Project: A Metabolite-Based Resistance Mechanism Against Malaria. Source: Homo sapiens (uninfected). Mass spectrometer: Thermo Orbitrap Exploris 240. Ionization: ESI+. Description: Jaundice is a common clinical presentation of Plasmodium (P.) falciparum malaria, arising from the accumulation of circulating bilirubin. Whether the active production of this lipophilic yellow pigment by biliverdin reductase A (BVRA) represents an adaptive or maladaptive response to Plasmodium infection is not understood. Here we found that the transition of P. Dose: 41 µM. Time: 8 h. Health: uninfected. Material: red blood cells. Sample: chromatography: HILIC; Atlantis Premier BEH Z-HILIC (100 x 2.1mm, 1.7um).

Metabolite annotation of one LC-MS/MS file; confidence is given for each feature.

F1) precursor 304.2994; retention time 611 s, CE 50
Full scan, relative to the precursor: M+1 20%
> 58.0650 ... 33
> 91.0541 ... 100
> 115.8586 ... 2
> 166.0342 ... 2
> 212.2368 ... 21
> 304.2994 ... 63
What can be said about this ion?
Composition C21H38N+; not identified further. Class: Benzene and substituted derivatives.
Assigned peaks: m/z 58.0650 C3H8N+ | m/z 91.0541 C7H7+ | m/z 212.2368 C14H30N+ (C7H8 lost) | m/z 304.2994 precursor

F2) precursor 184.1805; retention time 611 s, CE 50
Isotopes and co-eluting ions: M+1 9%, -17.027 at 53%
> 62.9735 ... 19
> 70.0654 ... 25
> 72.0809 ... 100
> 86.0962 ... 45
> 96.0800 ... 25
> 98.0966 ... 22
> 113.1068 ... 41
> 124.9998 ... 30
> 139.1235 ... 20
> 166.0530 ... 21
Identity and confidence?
Composition C10H22N3+; not identified further.
Assigned peaks: m/z 70.0654 C4H8N+ | m/z 72.0809 C4H10N+ | m/z 86.0962 C5H12N+ (C5H10N2 lost) | m/z 96.0800 C6H10N+ (C4H12N2 lost) | m/z 98.0966 C6H12N+ (C4H10N2 lost) | m/z 113.1068 C6H13N2+ (C4H9N lost) | m/z 139.1235 C8H15N2+ (C2H7N lost)

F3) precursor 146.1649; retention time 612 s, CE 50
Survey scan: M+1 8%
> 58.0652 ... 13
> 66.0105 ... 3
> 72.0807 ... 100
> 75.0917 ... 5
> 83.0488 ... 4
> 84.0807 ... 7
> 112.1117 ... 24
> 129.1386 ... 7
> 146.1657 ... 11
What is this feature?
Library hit: spermidine; C7H19N3; [M+H]+; NCCCCNCCCN. Class: Organic nitrogen compounds / Organonitrogen compounds.
Assigned peaks: m/z 58.0652 C3H8N+ (C4H12N2 lost) | m/z 72.0807 C4H10N+ (piece *CCCCN) | m/z 75.0917 C3H11N2+ (C4H9N lost) | m/z 129.1386 C7H17N2+ (NH3 lost) | m/z 146.1657 precursor

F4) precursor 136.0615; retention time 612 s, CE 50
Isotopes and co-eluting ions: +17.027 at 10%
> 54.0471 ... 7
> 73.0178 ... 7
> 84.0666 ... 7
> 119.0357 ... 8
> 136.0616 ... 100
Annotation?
Composition C5H6N5+; not identified further.
Assigned peaks: m/z 119.0357 C5H3N4+ (NH3 lost) | m/z 136.0616 precursor

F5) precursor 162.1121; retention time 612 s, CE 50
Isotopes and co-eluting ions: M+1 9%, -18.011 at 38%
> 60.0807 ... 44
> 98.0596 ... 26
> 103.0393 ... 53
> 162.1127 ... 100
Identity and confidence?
Composition C7H16NO3+; not identified further.
Assigned peaks: m/z 60.0807 C3H10N+ | m/z 98.0596 C5H8NO+ (C2H8O2 lost) | m/z 103.0393 C4H7O3+ (C3H9N lost) | m/z 162.1127 precursor
